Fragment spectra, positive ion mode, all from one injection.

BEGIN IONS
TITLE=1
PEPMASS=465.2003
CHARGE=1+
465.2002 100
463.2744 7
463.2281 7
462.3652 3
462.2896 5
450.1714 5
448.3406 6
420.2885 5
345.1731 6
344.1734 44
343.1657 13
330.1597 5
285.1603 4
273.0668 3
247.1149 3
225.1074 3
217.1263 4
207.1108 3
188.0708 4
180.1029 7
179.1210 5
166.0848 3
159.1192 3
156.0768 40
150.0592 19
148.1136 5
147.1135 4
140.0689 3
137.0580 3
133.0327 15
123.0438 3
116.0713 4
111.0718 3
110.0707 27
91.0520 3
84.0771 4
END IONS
C24H30N2NaO6+; most likely C24H30N2O6 as [M+Na]+. No structure assigned. This ion alone may not settle the call. (p = 0.92). Retention 4.2 min.
Assigned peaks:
- 465.2002 C24H30N2NaO6+ precursor
- 345.1731 C23H23NO2+•
- 344.1734 C19H24N2O4+•
- 330.1597 C21H23NaO2+•
- 285.1603 C17H21N2O2+
- 247.1149 C9H20NaO6+
- 225.1074 C7H17N2O6+
- 207.1108 C9H16N2NaO2+
- 188.0708 C11H10NO2+
- 180.1029 C10H14NO2+
- 166.0848 C7H13NNaO2+
- 147.1135 C6H15N2O2+
- 140.0689 C5H11NNaO2+
- 137.0580 C6H10NaO2+
- 123.0438 C7H7O2+
- 116.0713 C5H10NO2+

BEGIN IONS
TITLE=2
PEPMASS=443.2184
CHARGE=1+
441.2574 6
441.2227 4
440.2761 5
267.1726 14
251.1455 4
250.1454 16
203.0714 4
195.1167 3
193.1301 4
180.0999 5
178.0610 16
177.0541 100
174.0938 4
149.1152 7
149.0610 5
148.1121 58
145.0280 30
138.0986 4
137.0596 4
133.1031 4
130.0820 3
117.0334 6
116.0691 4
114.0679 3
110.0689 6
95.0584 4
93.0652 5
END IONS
Composition C24H31N2O6+; not identified further. (p = 0.99). Retention 4.2 min.
Assigned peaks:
- 177.0541 C10H9O3+
- 148.1121 C10H14N+
- 145.0280 C9H5O2+
- 137.0596 C8H9O2+
- 117.0334 C8H5O+
- 93.0652 C2H9N2O2+

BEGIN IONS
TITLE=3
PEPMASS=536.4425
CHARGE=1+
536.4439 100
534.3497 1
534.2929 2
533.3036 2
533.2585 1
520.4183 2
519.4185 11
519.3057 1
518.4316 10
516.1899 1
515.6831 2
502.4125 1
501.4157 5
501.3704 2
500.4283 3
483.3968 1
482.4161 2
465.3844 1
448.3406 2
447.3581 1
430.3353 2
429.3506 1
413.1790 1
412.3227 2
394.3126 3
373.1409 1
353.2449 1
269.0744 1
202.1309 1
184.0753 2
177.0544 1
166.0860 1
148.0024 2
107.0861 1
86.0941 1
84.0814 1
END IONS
Composition C31H58N3O4+; not identified further. (p = 0.94). Retention 4.4 min.
Assigned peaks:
- 536.4439 C31H58N3O4+ precursor
- 519.4185 C31H55N2O4+ (loss of NH3)
- 518.4316 C31H56N3O3+ (loss of H2O)
- 483.3968 C31H51N2O2+ (loss of 2 H2O + NH3)
- 465.3844 C31H49N2O+ (loss of H9NO3)
- 448.3406 C27H46NO4+ (loss of C4H12N2)
- 447.3581 C27H47N2O3+ (loss of C4H11NO)
- 353.2449 C19H33N2O4+
- 184.0753 C12H10NO+
- 177.0544 C10H9O3+
- 166.0860 C9H12NO2+
- 107.0861 C8H11+
- 84.0814 C5H10N+

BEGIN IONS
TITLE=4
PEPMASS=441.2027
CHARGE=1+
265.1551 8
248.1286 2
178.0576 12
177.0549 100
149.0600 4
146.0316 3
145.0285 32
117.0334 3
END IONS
Formula C24H28N2O6, ion [M+H]+. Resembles Diferuloyl putrescine (COc1cc(C=CC(=O)NCCCCNC(=O)C=Cc2ccc(O)c(OC)c2)ccc1O) but not peak for peak; possibly an isomer. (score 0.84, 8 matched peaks). Retention 4.4 min.
Assigned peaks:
- 265.1551 C14H21N2O3+
- 248.1286 C14H18NO3+
- 177.0549 C10H9O3+
- 149.0600 C9H9O2+
- 145.0285 C9H5O2+
- 117.0334 C8H5O+

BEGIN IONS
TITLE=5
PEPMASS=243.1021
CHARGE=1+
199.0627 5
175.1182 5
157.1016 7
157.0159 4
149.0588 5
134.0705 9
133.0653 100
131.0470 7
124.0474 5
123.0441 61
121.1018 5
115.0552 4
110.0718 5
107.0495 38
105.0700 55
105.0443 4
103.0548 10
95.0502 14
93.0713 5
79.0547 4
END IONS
[M+H]+ of Equol (C15H14O3); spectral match. Oc1ccc(C2COc3cc(O)ccc3C2)cc1. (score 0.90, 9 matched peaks). Retention 4.7 min.
Assigned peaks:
- 133.0653 C9H9O+
- 123.0441 C7H7O2+
- 107.0495 C7H7O+ hydroxybenzyl
- 105.0700 C8H9+
- 103.0548 C8H7+
- 95.0502 C6H7O+ (*c1ccc(O)cc1)
- 79.0547 C6H7+

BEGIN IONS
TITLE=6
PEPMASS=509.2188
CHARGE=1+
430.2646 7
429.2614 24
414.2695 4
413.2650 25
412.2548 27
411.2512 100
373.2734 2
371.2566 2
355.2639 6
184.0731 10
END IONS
C24H38NaO8S+; most likely C24H38O8S as [M+Na]+. No structure assigned. (p = 0.97). Retention 4.8 min.
Structure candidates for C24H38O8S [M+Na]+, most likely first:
- CC(CCC(=O)O)C1CCC2C3C(O)CC4CC(OS(=O)(=O)O)CCC4(C)C3CC(=O)C12C (in silico) 0.13
- CC(CCC(=O)O)C1CCC2C3C(OS(=O)(=O)O)CC4CC(=O)CCC4(C)C3CC(O)C12C 0.13
- CC(CCC(=O)O)C1CCC2C3C(=O)CC4CC(O)CCC4(C)C3CC(OS(=O)(=O)O)C12C (in silico) 0.03
- not listed 0.71
Assigned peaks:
- 429.2614 C24H38NaO5+ (loss of SO3)
- 413.2650 C24H38NaO4+ (loss of O4S)
- 411.2512 C24H36NaO4+ (loss of H2O4S)
- 184.0731 C9H12O4+•

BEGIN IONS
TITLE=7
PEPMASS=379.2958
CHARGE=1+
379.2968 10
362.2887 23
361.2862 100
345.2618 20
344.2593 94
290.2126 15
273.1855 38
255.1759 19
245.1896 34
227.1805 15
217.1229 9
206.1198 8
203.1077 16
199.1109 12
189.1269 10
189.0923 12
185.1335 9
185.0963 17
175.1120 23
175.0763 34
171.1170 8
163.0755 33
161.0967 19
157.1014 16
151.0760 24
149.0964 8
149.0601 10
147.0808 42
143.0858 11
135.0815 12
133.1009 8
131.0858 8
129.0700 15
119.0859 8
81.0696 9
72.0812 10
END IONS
C22H39N2O3+; most likely C22H38N2O3 as [M+H]+. No structure assigned. (p = 0.88). Retention 5.1 min.
Assigned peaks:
- 379.2968 C22H39N2O3+ precursor
- 361.2862 C22H37N2O2+ (loss of H2O)
- 344.2593 C22H34NO2+ (loss of H2O + NH3)
- 290.2126 C18H28NO2+ (loss of C4H11NO)
- 245.1896 C17H25O+
- 203.1077 C13H15O2+
- 189.1269 C13H17O+
- 185.1335 C14H17+
- 185.0963 C13H13O+
- 175.1120 C12H15O+
- 175.0763 C11H11O2+
- 171.1170 C13H15+
- 163.0755 C10H11O2+
- 161.0967 C11H13O+
- 157.1014 C12H13+
- 151.0760 C9H11O2+
- 149.0964 C10H13O+
- 149.0601 C9H9O2+
- 147.0808 C10H11O+
- 143.0858 C11H11+
- 135.0815 C9H11O+
- 133.1009 C10H13+
- 131.0858 C10H11+
- 129.0700 C10H9+
- 119.0859 C9H11+
- 81.0696 C6H9+
- 72.0812 C4H10N+

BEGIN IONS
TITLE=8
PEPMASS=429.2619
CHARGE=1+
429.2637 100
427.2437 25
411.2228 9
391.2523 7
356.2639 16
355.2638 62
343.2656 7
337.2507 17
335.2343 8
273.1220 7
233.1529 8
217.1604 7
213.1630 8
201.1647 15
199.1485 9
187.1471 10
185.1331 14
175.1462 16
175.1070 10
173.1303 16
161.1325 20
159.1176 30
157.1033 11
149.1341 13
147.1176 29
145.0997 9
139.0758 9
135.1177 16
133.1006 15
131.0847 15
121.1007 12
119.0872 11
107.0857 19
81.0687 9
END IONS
C24H38NaO5+; most likely C24H38O5 as [M+Na]+. No structure assigned. (p = 0.76). Retention 5.2 min.
Assigned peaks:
- 429.2637 C24H38NaO5+ precursor
- 355.2638 C24H35O2+ (loss of H3NaO3)
- 337.2507 C22H34NaO+ (loss of C2H4O4)
- 335.2343 C22H32NaO+ (loss of C2H6O4)
- 233.1529 C15H21O2+
- 201.1647 C15H21+
- 199.1485 C15H19+
- 185.1331 C14H17+
- 161.1325 C12H17+
- 159.1176 C12H15+
- 147.1176 C11H15+
- 139.0758 C8H11O2+
- 135.1177 C10H15+
- 133.1006 C10H13+
- 121.1007 C9H13+
- 107.0857 C8H11+

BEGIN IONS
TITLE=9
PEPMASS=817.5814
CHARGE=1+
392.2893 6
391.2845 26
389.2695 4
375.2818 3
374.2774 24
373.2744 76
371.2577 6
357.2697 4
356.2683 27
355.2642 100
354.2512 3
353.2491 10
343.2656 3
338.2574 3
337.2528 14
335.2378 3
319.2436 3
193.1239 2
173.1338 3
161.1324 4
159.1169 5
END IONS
Best ion formula, uncertain: C48H81O10+. (p = 0.72). Retention 5.3 min.
Structure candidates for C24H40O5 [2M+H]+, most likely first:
- cholic acid, CC(CCC(=O)O)C1CCC2C3C(O)CC4CC(O)CCC4(C)C3CC(O)C12C 0.30
- not listed 0.70
Assigned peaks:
- 391.2845 C24H39O4+
- 373.2744 C24H37O3+
- 371.2577 C24H35O3+
- 355.2642 C24H35O2+
- 353.2491 C24H33O2+
- 337.2528 C24H33O+
- 159.1169 C12H15+

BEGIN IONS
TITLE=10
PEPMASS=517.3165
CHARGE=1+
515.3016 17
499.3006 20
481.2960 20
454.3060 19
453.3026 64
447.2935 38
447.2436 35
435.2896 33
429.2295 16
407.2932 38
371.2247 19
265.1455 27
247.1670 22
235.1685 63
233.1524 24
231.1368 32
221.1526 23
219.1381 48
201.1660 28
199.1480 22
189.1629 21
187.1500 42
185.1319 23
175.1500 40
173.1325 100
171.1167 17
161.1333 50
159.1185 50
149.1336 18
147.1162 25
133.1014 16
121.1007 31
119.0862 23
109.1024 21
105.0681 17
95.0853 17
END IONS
C30H45O7+; most likely C30H44O7 as [M+H]+. No structure assigned. (p = 0.94). Retention 5.3 min.
Assigned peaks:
- 481.2960 C30H41O5+ (loss of 2 H2O)
- 453.3026 C29H41O4+ (loss of CH2O2 + H2O)
- 435.2896 C29H39O3+ (loss of CH6O4)
- 429.2295 C25H33O6+ (loss of C5H12O)
- 407.2932 C28H39O2+
- 235.1685 C15H23O2+
- 219.1381 C14H19O2+
- 199.1480 C15H19+
- 185.1319 C14H17+
- 173.1325 C13H17+
- 171.1167 C13H15+
- 161.1333 C12H17+
- 149.1336 C11H17+
- 147.1162 C11H15+
- 133.1014 C10H13+
- 121.1007 C9H13+
- 119.0862 C9H11+
- 95.0853 C7H11+

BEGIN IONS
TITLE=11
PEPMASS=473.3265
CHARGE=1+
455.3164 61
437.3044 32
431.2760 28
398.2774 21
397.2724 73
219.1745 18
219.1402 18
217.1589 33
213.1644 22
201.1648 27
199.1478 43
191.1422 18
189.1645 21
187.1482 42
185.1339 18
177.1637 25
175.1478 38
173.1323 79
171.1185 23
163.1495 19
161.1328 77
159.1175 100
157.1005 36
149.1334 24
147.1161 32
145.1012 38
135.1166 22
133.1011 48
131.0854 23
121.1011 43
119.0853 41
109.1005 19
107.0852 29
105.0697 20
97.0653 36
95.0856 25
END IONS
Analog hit: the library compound | C=C(C)C1CCC2(C(=O)O)CCC3(C)C(CCC4C5(C)CCC(=O)C(C)(C)C5C(O)CC43C)C12 | [M+H]+ | delta +1.9793 | +O -CH2. Ion C29H45O5+, neutral C29H44O5. The formula is firmer than the structure. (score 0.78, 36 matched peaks). Retention 5.3 min.
Assigned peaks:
- 455.3164 C29H43O4+ (loss of H2O)
- 437.3044 C29H41O3+ (loss of 2 H2O)
- 219.1745 C15H23O+
- 217.1589 C15H21O+
- 213.1644 C16H21+
- 201.1648 C15H21+
- 199.1478 C15H19+
- 189.1645 C14H21+
- 187.1482 C14H19+
- 177.1637 C13H21+
- 175.1478 C13H19+
- 173.1323 C13H17+
- 161.1328 C12H17+
- 159.1175 C12H15+
- 157.1005 C12H13+
- 149.1334 C11H17+
- 147.1161 C11H15+
- 145.1012 C11H13+
- 135.1166 C10H15+
- 133.1011 C10H13+
- 131.0854 C10H11+
- 121.1011 C9H13+
- 119.0853 C9H11+
- 109.1005 C8H13+
- 107.0852 C8H11+
- 105.0697 C8H9+
- 97.0653 C6H9O+
- 95.0856 C7H11+

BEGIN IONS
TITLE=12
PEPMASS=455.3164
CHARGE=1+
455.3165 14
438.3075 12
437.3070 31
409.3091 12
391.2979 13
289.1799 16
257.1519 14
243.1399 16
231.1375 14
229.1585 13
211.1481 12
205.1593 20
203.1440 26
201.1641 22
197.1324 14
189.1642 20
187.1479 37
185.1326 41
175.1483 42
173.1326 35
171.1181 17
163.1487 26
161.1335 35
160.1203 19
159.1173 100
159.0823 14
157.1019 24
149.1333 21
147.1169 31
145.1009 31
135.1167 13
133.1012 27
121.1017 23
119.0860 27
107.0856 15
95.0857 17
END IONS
Composition C29H43O4+; not identified further. (p = 0.99). Retention 5.4 min.
Assigned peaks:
- 455.3165 C29H43O4+ precursor
- 437.3070 C29H41O3+ (loss of H2O)
- 409.3091 C28H41O2+ (loss of CH2O2)
- 289.1799 C18H25O3+
- 231.1375 C15H19O2+
- 229.1585 C16H21O+
- 211.1481 C16H19+
- 205.1593 C14H21O+
- 203.1440 C14H19O+
- 201.1641 C15H21+
- 197.1324 C15H17+
- 189.1642 C14H21+
- 187.1479 C14H19+
- 185.1326 C14H17+
- 175.1483 C13H19+
- 173.1326 C13H17+
- 163.1487 C12H19+
- 161.1335 C12H17+
- 159.1173 C12H15+
- 157.1019 C12H13+
- 149.1333 C11H17+
- 147.1169 C11H15+
- 145.1009 C11H13+
- 135.1167 C10H15+
- 133.1012 C10H13+
- 121.1017 C9H13+
- 119.0860 C9H11+
- 107.0856 C8H11+
- 95.0857 C7H11+

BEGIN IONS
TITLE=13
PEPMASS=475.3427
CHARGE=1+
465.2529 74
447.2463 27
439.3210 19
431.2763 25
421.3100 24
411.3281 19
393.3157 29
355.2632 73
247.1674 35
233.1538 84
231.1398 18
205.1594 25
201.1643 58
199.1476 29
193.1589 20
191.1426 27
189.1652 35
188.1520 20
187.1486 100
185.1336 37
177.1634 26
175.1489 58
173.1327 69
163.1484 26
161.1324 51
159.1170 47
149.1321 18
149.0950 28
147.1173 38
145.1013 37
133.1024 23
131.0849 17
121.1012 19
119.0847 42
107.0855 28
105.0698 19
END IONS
C29H47O5+; most likely C29H46O5 as [M+H]+. No structure assigned. (p = 0.91). Retention 5.5 min.
Assigned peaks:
- 439.3210 C29H43O3+ (loss of 2 H2O)
- 421.3100 C29H41O2+ (loss of 3 H2O)
- 411.3281 C28H43O2+ (loss of CH2O2 + H2O)
- 393.3157 C28H41O+ (loss of CH6O4)
- 355.2632 C24H35O2+
- 233.1538 C15H21O2+
- 205.1594 C14H21O+
- 201.1643 C15H21+
- 199.1476 C15H19+
- 193.1589 C13H21O+
- 191.1426 C13H19O+
- 187.1486 C14H19+
- 185.1336 C14H17+
- 177.1634 C13H21+
- 175.1489 C13H19+
- 173.1327 C13H17+
- 163.1484 C12H19+
- 161.1324 C12H17+
- 159.1170 C12H15+
- 149.1321 C11H17+
- 147.1173 C11H15+
- 145.1013 C11H13+
- 131.0849 C10H11+
- 121.1012 C9H13+
- 119.0847 C9H11+
- 107.0855 C8H11+
- 105.0698 C8H9+

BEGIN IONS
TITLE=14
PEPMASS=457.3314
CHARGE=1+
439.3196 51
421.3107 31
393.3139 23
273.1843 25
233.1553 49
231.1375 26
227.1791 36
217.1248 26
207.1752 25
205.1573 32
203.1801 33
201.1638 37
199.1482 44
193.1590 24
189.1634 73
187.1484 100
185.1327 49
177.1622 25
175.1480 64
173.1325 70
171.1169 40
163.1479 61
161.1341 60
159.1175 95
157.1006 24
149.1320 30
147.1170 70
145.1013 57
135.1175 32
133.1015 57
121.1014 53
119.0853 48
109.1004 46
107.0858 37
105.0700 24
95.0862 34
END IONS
C29H45O4+; most likely C29H44O4 as [M+H]+. No structure assigned. (p = 0.86). Retention 5.5 min.
Structure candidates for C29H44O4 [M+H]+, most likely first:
- 30-Norhederagenin, C=C1CCC2(C(=O)O)CCC3(C)C(=CCC4C5(C)CCC(O)C(C)(CO)C5CCC43C)C2C1 0.17
- not listed 0.83
Assigned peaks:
- 439.3196 C29H43O3+ (loss of H2O)
- 421.3107 C29H41O2+ (loss of 2 H2O)
- 393.3139 C28H41O+ (loss of CH2O2 + H2O)
- 273.1843 C18H25O2+
- 231.1375 C15H19O2+
- 227.1791 C17H23+
- 207.1752 C14H23O+
- 203.1801 C15H23+
- 201.1638 C15H21+
- 199.1482 C15H19+
- 193.1590 C13H21O+
- 189.1634 C14H21+
- 187.1484 C14H19+
- 185.1327 C14H17+
- 175.1480 C13H19+
- 173.1325 C13H17+
- 171.1169 C13H15+
- 163.1479 C12H19+
- 159.1175 C12H15+
- 157.1006 C12H13+
- 149.1320 C11H17+
- 147.1170 C11H15+
- 145.1013 C11H13+
- 135.1175 C10H15+
- 133.1015 C10H13+
- 121.1014 C9H13+
- 119.0853 C9H11+
- 109.1004 C8H13+
- 107.0858 C8H11+
- 105.0700 C8H9+
- 95.0862 C7H11+

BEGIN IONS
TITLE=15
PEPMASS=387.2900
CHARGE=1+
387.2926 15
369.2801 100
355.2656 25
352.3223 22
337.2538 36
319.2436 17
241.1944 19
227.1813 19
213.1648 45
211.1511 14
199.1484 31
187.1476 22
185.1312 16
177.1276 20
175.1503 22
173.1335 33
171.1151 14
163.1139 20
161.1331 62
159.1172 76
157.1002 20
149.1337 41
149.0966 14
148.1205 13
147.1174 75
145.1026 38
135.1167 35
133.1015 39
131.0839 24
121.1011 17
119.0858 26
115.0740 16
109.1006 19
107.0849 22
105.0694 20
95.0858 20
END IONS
Composition C25H39O3+; not identified further. (p = 1.00). Retention 5.8 min.
Assigned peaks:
- 387.2926 C25H39O3+ precursor
- 369.2801 C25H37O2+ (loss of H2O)
- 337.2538 C24H33O+ (loss of CH6O2)
- 319.2436 C24H31+ (loss of CH8O3)
- 241.1944 C18H25+
- 213.1648 C16H21+
- 199.1484 C15H19+
- 187.1476 C14H19+
- 177.1276 C12H17O+
- 173.1335 C13H17+
- 161.1331 C12H17+
- 159.1172 C12H15+
- 149.1337 C11H17+
- 149.0966 C10H13O+
- 147.1174 C11H15+
- 135.1167 C10H15+
- 133.1015 C10H13+
- 121.1011 C9H13+
- 119.0858 C9H11+
- 109.1006 C8H13+
- 107.0849 C8H11+
- 105.0694 C8H9+
- 95.0858 C7H11+

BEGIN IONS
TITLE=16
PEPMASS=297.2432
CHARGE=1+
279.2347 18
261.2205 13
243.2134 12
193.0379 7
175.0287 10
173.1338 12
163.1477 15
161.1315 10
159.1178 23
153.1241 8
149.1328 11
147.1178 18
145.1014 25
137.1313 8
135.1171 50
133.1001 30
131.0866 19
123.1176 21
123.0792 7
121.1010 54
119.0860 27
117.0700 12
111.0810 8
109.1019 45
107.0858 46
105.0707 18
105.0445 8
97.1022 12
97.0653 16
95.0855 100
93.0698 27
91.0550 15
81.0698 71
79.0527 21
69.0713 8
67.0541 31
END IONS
Composition C18H33O3+; not identified further. (p = 1.00). Retention 5.8 min.
Assigned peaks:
- 261.2205 C18H29O+ (loss of 2 H2O)
- 163.1477 C12H19+
- 159.1178 C12H15+
- 149.1328 C11H17+
- 147.1178 C11H15+
- 145.1014 C11H13+
- 135.1171 C10H15+
- 131.0866 C10H11+
- 123.1176 C9H15+
- 121.1010 C9H13+
- 119.0860 C9H11+
- 117.0700 C9H9+
- 111.0810 C7H11O+
- 109.1019 C8H13+
- 107.0858 C8H11+
- 105.0707 C8H9+
- 97.1022 C7H13+
- 97.0653 C6H9O+
- 95.0855 C7H11+
- 93.0698 C7H9+
- 91.0550 C7H7+
- 81.0698 C6H9+
- 67.0541 C5H7+

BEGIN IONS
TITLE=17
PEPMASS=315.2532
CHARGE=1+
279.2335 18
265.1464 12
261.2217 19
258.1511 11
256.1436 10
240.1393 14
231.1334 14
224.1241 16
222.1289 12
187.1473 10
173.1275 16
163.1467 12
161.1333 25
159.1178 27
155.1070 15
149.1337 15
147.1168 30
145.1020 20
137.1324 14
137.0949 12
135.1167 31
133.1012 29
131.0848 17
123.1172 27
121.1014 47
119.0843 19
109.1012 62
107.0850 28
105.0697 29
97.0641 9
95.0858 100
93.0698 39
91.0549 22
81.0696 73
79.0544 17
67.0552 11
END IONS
C18H35O4+; most likely C18H34O4 as [M+H]+. No structure assigned. (p = 0.84). Retention 5.9 min.
Structure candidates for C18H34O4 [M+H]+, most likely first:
- 18-hydroxy-(9,10)-epoxy-octadecanoate, O=C(O)CCCCCCCC1OC1CCCCCCCCO 0.11
- not listed 0.89
Assigned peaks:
- 279.2335 C18H31O2+ (loss of 2 H2O)
- 261.2217 C18H29O+ (loss of 3 H2O)
- 161.1333 C12H17+
- 159.1178 C12H15+
- 155.1070 C9H15O2+
- 149.1337 C11H17+
- 147.1168 C11H15+
- 145.1020 C11H13+
- 137.1324 C10H17+
- 135.1167 C10H15+
- 133.1012 C10H13+
- 131.0848 C10H11+
- 123.1172 C9H15+
- 121.1014 C9H13+
- 109.1012 C8H13+
- 107.0850 C8H11+
- 105.0697 C8H9+
- 97.0641 C6H9O+
- 95.0858 C7H11+
- 93.0698 C7H9+
- 91.0549 C7H7+
- 81.0696 C6H9+
- 79.0544 C6H7+
- 67.0552 C5H7+

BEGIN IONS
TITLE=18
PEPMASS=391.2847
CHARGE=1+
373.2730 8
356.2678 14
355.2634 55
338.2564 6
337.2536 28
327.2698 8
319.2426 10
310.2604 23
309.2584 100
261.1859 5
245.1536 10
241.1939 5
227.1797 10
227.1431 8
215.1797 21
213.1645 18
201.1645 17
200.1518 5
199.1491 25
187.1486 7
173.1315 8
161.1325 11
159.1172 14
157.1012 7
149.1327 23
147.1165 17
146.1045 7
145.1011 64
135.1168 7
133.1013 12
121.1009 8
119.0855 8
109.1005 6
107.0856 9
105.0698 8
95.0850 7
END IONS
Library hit: 12-Ketolithocholic acid; C24H38O4; [M+H]+; CC(CCC(=O)O)C1CCC2C3CCC4CC(O)CCC4(C)C3CC(=O)C12C. Isomers are not excluded. Retention 5.9 min.
Assigned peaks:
- 373.2730 C24H37O3+ (loss of H2O)
- 355.2634 C24H35O2+ (loss of 2 H2O)
- 337.2536 C24H33O+ (loss of 3 H2O)
- 327.2698 C23H35O+ (loss of CH2O2 + H2O)
- 319.2426 C24H31+ (loss of H8O4)
- 309.2584 C23H33+ (loss of CH6O4)
- 245.1536 C16H21O2+
- 227.1797 C17H23+
- 215.1797 C16H23+
- 213.1645 C16H21+
- 201.1645 C15H21+
- 199.1491 C15H19+
- 187.1486 C14H19+
- 161.1325 C12H17+
- 159.1172 C12H15+
- 157.1012 C12H13+
- 149.1327 C11H17+
- 147.1165 C11H15+
- 145.1011 C11H13+
- 135.1168 C10H15+
- 133.1013 C10H13+
- 121.1009 C9H13+
- 119.0855 C9H11+
- 109.1005 C8H13+
- 107.0856 C8H11+
- 105.0698 C8H9+
- 95.0850 C7H11+

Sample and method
Organism or sample type: Mus musculus
Instrument: maXis
Preparation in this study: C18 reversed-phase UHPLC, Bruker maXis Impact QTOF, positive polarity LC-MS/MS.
Method: C18 reversed-phase UHPLC, positive mode, maXis Impact
Title: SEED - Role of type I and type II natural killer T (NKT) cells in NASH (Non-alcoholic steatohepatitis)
